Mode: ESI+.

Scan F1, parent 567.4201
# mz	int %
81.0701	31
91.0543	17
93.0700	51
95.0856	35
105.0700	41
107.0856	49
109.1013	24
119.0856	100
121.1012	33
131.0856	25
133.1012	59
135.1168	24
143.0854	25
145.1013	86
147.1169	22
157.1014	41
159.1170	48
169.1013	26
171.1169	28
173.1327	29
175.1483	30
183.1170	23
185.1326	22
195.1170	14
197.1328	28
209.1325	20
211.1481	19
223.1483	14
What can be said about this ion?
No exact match. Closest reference: Zeaxanthin, CC(C=CC=C(C)C=CC1=C(C)CC(O)CC1(C)C)=CC=CC=C(C)C=CC=C(C)C=CC1=C(C)CC(O)CC1(C)C ([M+H]+ 569.4353), shifted by -2.0157 (-H2). Formula C40H54O2, [M+H]+. Probably two fewer hydrogens (one more ring or double bond); the site is not known. The formula is firmer than the structure. Retention 7.4 min.
Assigned peaks: 91.0543 C7H7+; 93.0700 C7H9+; 95.0856 C7H11+; 105.0700 C8H9+; 107.0856 C8H11+; 109.1013 C8H13+; 119.0856 C9H11+; 121.1012 C9H13+; 131.0856 C10H11+; 133.1012 C10H13+; 135.1168 C10H15+; 143.0854 C11H11+; 145.1013 C11H13+; 147.1169 C11H15+; 157.1014 C12H13+; 159.1170 C12H15+; 169.1013 C13H13+; 171.1169 C13H15+; 173.1327 C13H17+; 175.1483 C13H19+; 183.1170 C14H15+; 185.1326 C14H17+; 195.1170 C15H15+; 197.1328 C15H17+; 209.1325 C16H17+; 211.1481 C16H19+; 223.1483 C17H19+

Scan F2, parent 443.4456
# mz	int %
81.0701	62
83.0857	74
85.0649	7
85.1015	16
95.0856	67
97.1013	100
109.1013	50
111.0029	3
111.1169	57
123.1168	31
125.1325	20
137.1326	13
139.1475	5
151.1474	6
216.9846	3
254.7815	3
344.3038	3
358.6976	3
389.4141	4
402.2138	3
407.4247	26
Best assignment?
Likely formula C28H58O3 ([M+H]+, ion C28H59O3+). Class: Fatty Acyls. Retention 7.5 min.
Possible structures for C28H58O3 [M+H]+ (probability): octacosane-1,10,28-triol, OCCCCCCCCCCCCCCCCCCC(O)CCCCCCCCCO, p=17%; octacosane-1,3,27-triol, CC(O)CCCCCCCCCCCCCCCCCCCCCCCC(O)CCO, p=6%; none of these, p=77%
Assigned peaks: 81.0701 C6H9+; 83.0857 C6H11+; 85.0649 C5H9O+; 85.1015 C6H13+; 95.0856 C7H11+; 97.1013 C7H13+; 109.1013 C8H13+; 111.1169 C8H15+; 123.1168 C9H15+; 125.1325 C9H17+; 137.1326 C10H17+; 139.1475 C10H19+; 151.1474 C11H19+; 389.4141 C28H53+ loss of 3 H2O; 407.4247 C28H55O+ loss of 2 H2O

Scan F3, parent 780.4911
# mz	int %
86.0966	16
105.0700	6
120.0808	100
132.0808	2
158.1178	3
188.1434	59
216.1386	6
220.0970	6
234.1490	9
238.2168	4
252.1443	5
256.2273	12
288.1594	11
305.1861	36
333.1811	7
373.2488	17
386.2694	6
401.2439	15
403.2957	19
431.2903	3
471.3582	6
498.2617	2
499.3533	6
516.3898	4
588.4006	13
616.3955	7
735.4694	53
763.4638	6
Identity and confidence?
Likely formula C43H62N4O8 ([M+NH4]+, ion C43H66N5O8+). Retention 7.5 min.
Assigned peaks: 86.0966 C5H12N+; 105.0700 C8H9+; 120.0808 C8H10N+; 188.1434 C13H18N+; 216.1386 C14H18NO+; 220.0970 C12H14NO3+; 234.1490 C14H20NO2+; 252.1443 C10H22NO6+; 256.2273 C15H30NO2+; 288.1594 C17H22NO3+; 305.1861 C17H25N2O3+; 333.1811 C18H25N2O4+; 373.2488 C22H33N2O3+; 386.2694 C24H36NO3+; 401.2439 C23H33N2O4+; 403.2957 C24H39N2O3+; 471.3582 C29H47N2O3+; 499.3533 C30H47N2O4+; 588.4006 C33H54N3O6+; 616.3955 C34H54N3O7+; 735.4694 C42H63N4O7+ loss of CH3NO; 763.4638 C43H63N4O8+ loss of NH3

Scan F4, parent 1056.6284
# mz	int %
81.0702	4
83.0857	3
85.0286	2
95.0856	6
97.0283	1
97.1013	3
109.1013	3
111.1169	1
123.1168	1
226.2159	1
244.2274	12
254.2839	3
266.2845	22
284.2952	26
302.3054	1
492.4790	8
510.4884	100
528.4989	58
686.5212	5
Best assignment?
Not annotated. Retention 7.5 min.

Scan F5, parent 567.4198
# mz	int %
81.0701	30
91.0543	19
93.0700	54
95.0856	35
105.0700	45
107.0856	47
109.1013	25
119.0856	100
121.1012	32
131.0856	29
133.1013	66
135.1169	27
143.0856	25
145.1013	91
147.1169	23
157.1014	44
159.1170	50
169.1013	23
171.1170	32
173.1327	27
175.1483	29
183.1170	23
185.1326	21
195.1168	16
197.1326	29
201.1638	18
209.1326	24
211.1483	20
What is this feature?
The ion is C40H55O2+. Class: Prenol lipids. Retention 7.5 min.
Assigned peaks: 81.0701 C6H9+; 91.0543 C7H7+; 93.0700 C7H9+; 95.0856 C7H11+; 105.0700 C8H9+; 107.0856 C8H11+; 109.1013 C8H13+; 119.0856 C9H11+; 121.1012 C9H13+; 131.0856 C10H11+; 133.1013 C10H13+; 135.1169 C10H15+; 143.0856 C11H11+; 145.1013 C11H13+; 147.1169 C11H15+; 157.1014 C12H13+; 159.1170 C12H15+; 169.1013 C13H13+; 171.1170 C13H15+; 173.1327 C13H17+; 175.1483 C13H19+; 183.1170 C14H15+; 185.1326 C14H17+; 195.1168 C15H15+; 197.1326 C15H17+; 201.1638 C15H21+; 209.1326 C16H17+; 211.1483 C16H19+

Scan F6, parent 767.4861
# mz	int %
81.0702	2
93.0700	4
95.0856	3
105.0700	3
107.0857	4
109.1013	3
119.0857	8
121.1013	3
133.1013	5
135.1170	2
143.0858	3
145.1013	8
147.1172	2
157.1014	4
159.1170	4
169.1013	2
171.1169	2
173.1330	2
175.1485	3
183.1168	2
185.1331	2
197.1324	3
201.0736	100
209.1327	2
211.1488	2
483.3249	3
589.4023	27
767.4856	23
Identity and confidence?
Likely formula C47H68O7 ([M+Na]+, ion C47H68NaO7+). Class: Prenol lipids. Retention 7.6 min.
Assigned peaks: 119.0857 C9H11+; 133.1013 C10H13+; 145.1013 C11H13+; 159.1170 C12H15+; 201.0736 C7H14NaO5+; 589.4023 C40H54NaO2+; 767.4856 C47H68NaO7+ precursor

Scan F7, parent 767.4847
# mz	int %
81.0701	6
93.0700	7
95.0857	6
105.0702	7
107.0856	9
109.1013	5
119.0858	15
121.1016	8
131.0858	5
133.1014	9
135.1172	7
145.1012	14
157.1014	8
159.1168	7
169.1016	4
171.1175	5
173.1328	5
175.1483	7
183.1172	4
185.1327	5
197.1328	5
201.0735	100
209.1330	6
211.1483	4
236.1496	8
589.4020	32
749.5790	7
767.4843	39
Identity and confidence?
Likely formula C47H68O7 ([M+Na]+, ion C47H68NaO7+). Retention 7.7 min.
Assigned peaks: 81.0701 C6H9+; 93.0700 C7H9+; 95.0857 C7H11+; 105.0702 C8H9+; 107.0856 C8H11+; 109.1013 C8H13+; 119.0858 C9H11+; 121.1016 C9H13+; 131.0858 C10H11+; 133.1014 C10H13+; 135.1172 C10H15+; 145.1012 C11H13+; 157.1014 C12H13+; 159.1168 C12H15+; 169.1016 C13H13+; 171.1175 C13H15+; 173.1328 C13H17+; 175.1483 C13H19+; 183.1172 C14H15+; 185.1327 C14H17+; 197.1328 C15H17+; 201.0735 C7H14NaO5+; 209.1330 C16H17+; 211.1483 C16H19+; 589.4020 C40H54NaO2+; 767.4843 C47H68NaO7+ precursor

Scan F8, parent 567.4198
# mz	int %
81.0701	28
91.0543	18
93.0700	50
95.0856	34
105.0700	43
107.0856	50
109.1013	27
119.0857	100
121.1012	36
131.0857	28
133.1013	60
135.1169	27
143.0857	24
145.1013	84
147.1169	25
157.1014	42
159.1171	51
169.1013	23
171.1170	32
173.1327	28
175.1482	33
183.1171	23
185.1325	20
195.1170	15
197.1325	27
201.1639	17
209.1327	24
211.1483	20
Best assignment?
The ion is C40H55O2+. Class: Prenol lipids. Retention 7.7 min.
Assigned peaks: 81.0701 C6H9+; 91.0543 C7H7+; 93.0700 C7H9+; 95.0856 C7H11+; 105.0700 C8H9+; 107.0856 C8H11+; 109.1013 C8H13+; 119.0857 C9H11+; 121.1012 C9H13+; 131.0857 C10H11+; 133.1013 C10H13+; 135.1169 C10H15+; 143.0857 C11H11+; 145.1013 C11H13+; 147.1169 C11H15+; 157.1014 C12H13+; 159.1171 C12H15+; 169.1013 C13H13+; 171.1170 C13H15+; 173.1327 C13H17+; 175.1482 C13H19+; 183.1171 C14H15+; 185.1325 C14H17+; 195.1170 C15H15+; 197.1325 C15H17+; 201.1639 C15H21+; 209.1327 C16H17+; 211.1483 C16H19+

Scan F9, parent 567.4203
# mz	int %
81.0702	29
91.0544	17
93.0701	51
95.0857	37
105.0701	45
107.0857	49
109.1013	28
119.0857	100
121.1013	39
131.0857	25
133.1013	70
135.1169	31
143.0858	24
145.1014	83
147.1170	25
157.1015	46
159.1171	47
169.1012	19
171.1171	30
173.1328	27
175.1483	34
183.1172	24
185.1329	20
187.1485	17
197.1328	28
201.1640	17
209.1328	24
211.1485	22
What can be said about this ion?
The ion is C40H55O2+. Class: Prenol lipids. Retention 7.8 min.
Assigned peaks: 81.0702 C6H9+; 91.0544 C7H7+; 93.0701 C7H9+; 95.0857 C7H11+; 105.0701 C8H9+; 107.0857 C8H11+; 109.1013 C8H13+; 119.0857 C9H11+; 121.1013 C9H13+; 131.0857 C10H11+; 133.1013 C10H13+; 135.1169 C10H15+; 143.0858 C11H11+; 145.1014 C11H13+; 147.1170 C11H15+; 157.1015 C12H13+; 159.1171 C12H15+; 169.1012 C13H13+; 171.1171 C13H15+; 173.1328 C13H17+; 175.1483 C13H19+; 183.1172 C14H15+; 185.1329 C14H17+; 187.1485 C14H19+; 197.1328 C15H17+; 201.1640 C15H21+; 209.1328 C16H17+; 211.1485 C16H19+

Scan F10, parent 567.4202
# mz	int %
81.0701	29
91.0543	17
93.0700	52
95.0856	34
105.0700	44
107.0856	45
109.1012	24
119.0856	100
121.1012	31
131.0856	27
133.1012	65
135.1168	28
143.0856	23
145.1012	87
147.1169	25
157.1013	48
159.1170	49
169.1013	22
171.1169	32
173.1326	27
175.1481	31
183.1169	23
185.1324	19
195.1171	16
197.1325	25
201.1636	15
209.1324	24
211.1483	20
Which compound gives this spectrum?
The ion is C40H55O2+. Class: Prenol lipids. Retention 7.9 min.
Assigned peaks: 81.0701 C6H9+; 91.0543 C7H7+; 93.0700 C7H9+; 95.0856 C7H11+; 105.0700 C8H9+; 107.0856 C8H11+; 109.1012 C8H13+; 119.0856 C9H11+; 121.1012 C9H13+; 131.0856 C10H11+; 133.1012 C10H13+; 135.1168 C10H15+; 143.0856 C11H11+; 145.1012 C11H13+; 147.1169 C11H15+; 157.1013 C12H13+; 159.1170 C12H15+; 169.1013 C13H13+; 171.1169 C13H15+; 173.1326 C13H17+; 175.1481 C13H19+; 183.1169 C14H15+; 185.1324 C14H17+; 195.1171 C15H15+; 197.1325 C15H17+; 201.1636 C15H21+; 209.1324 C16H17+; 211.1483 C16H19+

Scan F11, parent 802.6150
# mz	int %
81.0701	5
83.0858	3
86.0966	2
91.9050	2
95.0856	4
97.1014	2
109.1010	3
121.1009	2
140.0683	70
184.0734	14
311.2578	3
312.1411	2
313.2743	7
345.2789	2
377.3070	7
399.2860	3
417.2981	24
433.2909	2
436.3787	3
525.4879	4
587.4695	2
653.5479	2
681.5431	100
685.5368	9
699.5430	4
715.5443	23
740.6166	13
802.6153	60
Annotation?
Unassigned. Retention 8.0 min.

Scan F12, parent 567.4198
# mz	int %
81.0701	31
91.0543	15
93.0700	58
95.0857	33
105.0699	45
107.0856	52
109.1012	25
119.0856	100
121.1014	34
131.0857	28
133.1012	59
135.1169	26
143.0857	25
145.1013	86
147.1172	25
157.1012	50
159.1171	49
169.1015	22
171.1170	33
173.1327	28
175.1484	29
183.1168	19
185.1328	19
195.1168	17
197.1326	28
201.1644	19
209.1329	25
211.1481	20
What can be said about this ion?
The ion is C40H55O2+. Class: Prenol lipids. Retention 8.1 min.
Assigned peaks: 81.0701 C6H9+; 91.0543 C7H7+; 93.0700 C7H9+; 95.0857 C7H11+; 105.0699 C8H9+; 107.0856 C8H11+; 109.1012 C8H13+; 119.0856 C9H11+; 121.1014 C9H13+; 131.0857 C10H11+; 133.1012 C10H13+; 135.1169 C10H15+; 143.0857 C11H11+; 145.1013 C11H13+; 147.1172 C11H15+; 157.1012 C12H13+; 159.1171 C12H15+; 169.1015 C13H13+; 171.1170 C13H15+; 173.1327 C13H17+; 175.1484 C13H19+; 183.1168 C14H15+; 185.1328 C14H17+; 195.1168 C15H15+; 197.1326 C15H17+; 201.1644 C15H21+; 209.1329 C16H17+; 211.1481 C16H19+

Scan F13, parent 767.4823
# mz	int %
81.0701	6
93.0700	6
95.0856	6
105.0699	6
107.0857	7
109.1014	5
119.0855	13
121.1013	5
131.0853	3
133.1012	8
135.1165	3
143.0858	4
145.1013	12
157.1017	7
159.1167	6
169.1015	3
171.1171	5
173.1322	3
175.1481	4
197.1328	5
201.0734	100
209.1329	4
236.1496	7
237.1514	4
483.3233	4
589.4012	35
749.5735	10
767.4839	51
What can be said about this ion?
Likely formula C47H68O7 ([M+Na]+, ion C47H68NaO7+). Class: Prenol lipids. Retention 8.1 min.
Assigned peaks: 81.0701 C6H9+; 93.0700 C7H9+; 95.0856 C7H11+; 105.0699 C8H9+; 107.0857 C8H11+; 109.1014 C8H13+; 119.0855 C9H11+; 121.1013 C9H13+; 133.1012 C10H13+; 145.1013 C11H13+; 157.1017 C12H13+; 159.1167 C12H15+; 171.1171 C13H15+; 197.1328 C15H17+; 201.0734 C7H14NaO5+; 483.3233 C32H44NaO2+; 589.4012 C40H54NaO2+; 767.4839 C47H68NaO7+ precursor

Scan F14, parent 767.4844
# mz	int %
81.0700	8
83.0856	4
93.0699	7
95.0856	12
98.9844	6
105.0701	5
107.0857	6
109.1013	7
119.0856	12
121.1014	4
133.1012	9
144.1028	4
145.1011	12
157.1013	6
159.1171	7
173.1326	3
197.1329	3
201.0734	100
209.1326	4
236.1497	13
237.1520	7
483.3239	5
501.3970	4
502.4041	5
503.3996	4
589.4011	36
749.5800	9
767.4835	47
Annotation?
Likely formula C47H68O7 ([M+Na]+, ion C47H68NaO7+). Class: Prenol lipids. Retention 8.1 min.
Assigned peaks: 81.0700 C6H9+; 93.0699 C7H9+; 95.0856 C7H11+; 105.0701 C8H9+; 107.0857 C8H11+; 109.1013 C8H13+; 119.0856 C9H11+; 121.1014 C9H13+; 133.1012 C10H13+; 145.1011 C11H13+; 157.1013 C12H13+; 159.1171 C12H15+; 201.0734 C7H14NaO5+; 589.4011 C40H54NaO2+; 767.4835 C47H68NaO7+ precursor

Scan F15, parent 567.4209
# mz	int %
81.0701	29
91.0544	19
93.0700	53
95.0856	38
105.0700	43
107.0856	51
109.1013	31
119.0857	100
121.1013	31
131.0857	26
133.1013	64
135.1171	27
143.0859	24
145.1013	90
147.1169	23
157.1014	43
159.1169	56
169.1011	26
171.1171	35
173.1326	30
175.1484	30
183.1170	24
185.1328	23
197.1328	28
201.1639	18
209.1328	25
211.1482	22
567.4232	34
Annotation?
The ion is C40H55O2+. Class: Prenol lipids. Retention 8.2 min.
Assigned peaks: 81.0701 C6H9+; 91.0544 C7H7+; 93.0700 C7H9+; 95.0856 C7H11+; 105.0700 C8H9+; 107.0856 C8H11+; 109.1013 C8H13+; 119.0857 C9H11+; 121.1013 C9H13+; 131.0857 C10H11+; 133.1013 C10H13+; 135.1171 C10H15+; 143.0859 C11H11+; 145.1013 C11H13+; 147.1169 C11H15+; 157.1014 C12H13+; 159.1169 C12H15+; 169.1011 C13H13+; 171.1171 C13H15+; 173.1326 C13H17+; 175.1484 C13H19+; 183.1170 C14H15+; 185.1328 C14H17+; 197.1328 C15H17+; 201.1639 C15H21+; 209.1328 C16H17+; 211.1482 C16H19+; 567.4232 C40H55O2+ precursor

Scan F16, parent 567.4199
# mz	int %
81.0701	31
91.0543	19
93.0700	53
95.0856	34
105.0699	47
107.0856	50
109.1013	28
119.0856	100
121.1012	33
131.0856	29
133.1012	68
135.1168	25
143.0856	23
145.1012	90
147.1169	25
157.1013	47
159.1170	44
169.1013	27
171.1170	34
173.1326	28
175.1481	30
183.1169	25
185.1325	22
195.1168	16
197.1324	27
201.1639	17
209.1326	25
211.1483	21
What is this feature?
The ion is C40H55O2+. Retention 8.3 min.
Assigned peaks: 81.0701 C6H9+; 91.0543 C7H7+; 93.0700 C7H9+; 95.0856 C7H11+; 105.0699 C8H9+; 107.0856 C8H11+; 109.1013 C8H13+; 119.0856 C9H11+; 121.1012 C9H13+; 131.0856 C10H11+; 133.1012 C10H13+; 135.1168 C10H15+; 143.0856 C11H11+; 145.1012 C11H13+; 147.1169 C11H15+; 157.1013 C12H13+; 159.1170 C12H15+; 169.1013 C13H13+; 171.1170 C13H15+; 173.1326 C13H17+; 175.1481 C13H19+; 183.1169 C14H15+; 185.1325 C14H17+; 195.1168 C15H15+; 197.1324 C15H17+; 201.1639 C15H21+; 209.1326 C16H17+; 211.1483 C16H19+

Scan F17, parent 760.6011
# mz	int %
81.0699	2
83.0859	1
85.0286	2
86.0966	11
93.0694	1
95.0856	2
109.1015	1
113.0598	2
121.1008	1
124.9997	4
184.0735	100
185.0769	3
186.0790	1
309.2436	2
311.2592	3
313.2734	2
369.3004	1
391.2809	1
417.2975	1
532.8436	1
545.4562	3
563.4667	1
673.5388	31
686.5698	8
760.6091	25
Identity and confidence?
No annotation. Retention 8.4 min.

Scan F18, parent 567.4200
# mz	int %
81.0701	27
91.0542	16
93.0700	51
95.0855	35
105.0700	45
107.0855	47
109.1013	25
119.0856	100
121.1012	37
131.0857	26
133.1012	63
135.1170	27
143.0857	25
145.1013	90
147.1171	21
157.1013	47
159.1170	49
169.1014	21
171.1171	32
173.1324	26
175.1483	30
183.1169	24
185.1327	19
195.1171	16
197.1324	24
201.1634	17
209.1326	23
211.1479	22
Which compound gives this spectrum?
The ion is C40H55O2+. Class: Prenol lipids. Retention 8.4 min.
Assigned peaks: 81.0701 C6H9+; 91.0542 C7H7+; 93.0700 C7H9+; 95.0855 C7H11+; 105.0700 C8H9+; 107.0855 C8H11+; 109.1013 C8H13+; 119.0856 C9H11+; 121.1012 C9H13+; 131.0857 C10H11+; 133.1012 C10H13+; 135.1170 C10H15+; 143.0857 C11H11+; 145.1013 C11H13+; 147.1171 C11H15+; 157.1013 C12H13+; 159.1170 C12H15+; 169.1014 C13H13+; 171.1171 C13H15+; 173.1324 C13H17+; 175.1483 C13H19+; 183.1169 C14H15+; 185.1327 C14H17+; 195.1171 C15H15+; 197.1324 C15H17+; 201.1634 C15H21+; 209.1326 C16H17+; 211.1479 C16H19+

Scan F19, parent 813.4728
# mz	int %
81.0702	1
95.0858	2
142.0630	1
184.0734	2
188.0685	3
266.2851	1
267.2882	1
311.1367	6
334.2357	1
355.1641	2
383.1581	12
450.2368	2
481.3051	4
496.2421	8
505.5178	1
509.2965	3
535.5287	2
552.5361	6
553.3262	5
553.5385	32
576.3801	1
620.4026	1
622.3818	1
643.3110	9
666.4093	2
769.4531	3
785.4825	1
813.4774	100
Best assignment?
Not annotated. Retention 8.4 min.

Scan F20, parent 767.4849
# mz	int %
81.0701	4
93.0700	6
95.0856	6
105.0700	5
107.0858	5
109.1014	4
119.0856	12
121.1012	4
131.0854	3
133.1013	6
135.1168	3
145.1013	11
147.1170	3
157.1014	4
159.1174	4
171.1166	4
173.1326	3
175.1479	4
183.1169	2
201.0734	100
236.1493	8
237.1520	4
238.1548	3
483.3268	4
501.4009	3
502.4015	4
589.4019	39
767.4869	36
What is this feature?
Likely formula C47H68O7 ([M+Na]+, ion C47H68NaO7+). Class: Prenol lipids. Retention 8.5 min.
Assigned peaks: 93.0700 C7H9+; 95.0856 C7H11+; 105.0700 C8H9+; 107.0858 C8H11+; 109.1014 C8H13+; 119.0856 C9H11+; 133.1013 C10H13+; 145.1013 C11H13+; 157.1014 C12H13+; 159.1174 C12H15+; 175.1479 C13H19+; 201.0734 C7H14NaO5+; 483.3268 C34H43O2+; 589.4019 C40H54NaO2+; 767.4869 C47H68NaO7+ precursor

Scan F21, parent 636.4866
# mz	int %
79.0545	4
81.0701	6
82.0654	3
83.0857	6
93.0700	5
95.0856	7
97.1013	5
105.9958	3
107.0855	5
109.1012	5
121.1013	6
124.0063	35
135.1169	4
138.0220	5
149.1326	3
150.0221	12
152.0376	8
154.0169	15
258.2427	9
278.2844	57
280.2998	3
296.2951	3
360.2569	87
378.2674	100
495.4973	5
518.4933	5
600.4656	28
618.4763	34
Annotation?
Likely formula C34H69NO7S ([M+H]+, ion C34H70NO7S+). Retention 8.5 min.
Assigned peaks: 81.0701 C6H9+; 83.0857 C6H11+; 93.0700 C7H9+; 95.0856 C7H11+; 97.1013 C7H13+; 107.0855 C8H11+; 109.1012 C8H13+; 121.1013 C9H13+; 124.0063 C2H6NO3S+; 135.1169 C10H15+; 138.0220 C3H8NO3S+; 150.0221 C4H8NO3S+; 152.0376 C4H10NO3S+; 154.0169 C3H8NO4S+; 258.2427 C15H32NO2+; 278.2844 C19H36N+; 360.2569 C19H38NO3S+; 378.2674 C19H40NO4S+; 495.4973 C33H67S+; 600.4656 C34H66NO5S+ loss of 2 H2O; 618.4763 C34H68NO6S+ loss of H2O

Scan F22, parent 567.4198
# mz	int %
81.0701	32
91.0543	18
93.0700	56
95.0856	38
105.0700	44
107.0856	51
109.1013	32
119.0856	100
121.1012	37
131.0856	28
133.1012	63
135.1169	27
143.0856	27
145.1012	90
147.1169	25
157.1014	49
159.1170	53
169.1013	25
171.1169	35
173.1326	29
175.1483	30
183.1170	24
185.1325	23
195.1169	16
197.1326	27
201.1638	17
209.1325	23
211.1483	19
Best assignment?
The ion is C40H55O2+. Retention 8.5 min.
Assigned peaks: 81.0701 C6H9+; 91.0543 C7H7+; 93.0700 C7H9+; 95.0856 C7H11+; 105.0700 C8H9+; 107.0856 C8H11+; 109.1013 C8H13+; 119.0856 C9H11+; 121.1012 C9H13+; 131.0856 C10H11+; 133.1012 C10H13+; 135.1169 C10H15+; 143.0856 C11H11+; 145.1012 C11H13+; 147.1169 C11H15+; 157.1014 C12H13+; 159.1170 C12H15+; 169.1013 C13H13+; 171.1169 C13H15+; 173.1326 C13H17+; 175.1483 C13H19+; 183.1170 C14H15+; 185.1325 C14H17+; 195.1169 C15H15+; 197.1326 C15H17+; 201.1638 C15H21+; 209.1325 C16H17+; 211.1483 C16H19+

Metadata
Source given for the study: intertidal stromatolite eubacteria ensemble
Instrument: Q Exactive
Preparation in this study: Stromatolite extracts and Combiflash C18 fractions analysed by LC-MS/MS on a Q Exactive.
Material: stromatolite
Setting: intertidal pool
Flag: 7
Project: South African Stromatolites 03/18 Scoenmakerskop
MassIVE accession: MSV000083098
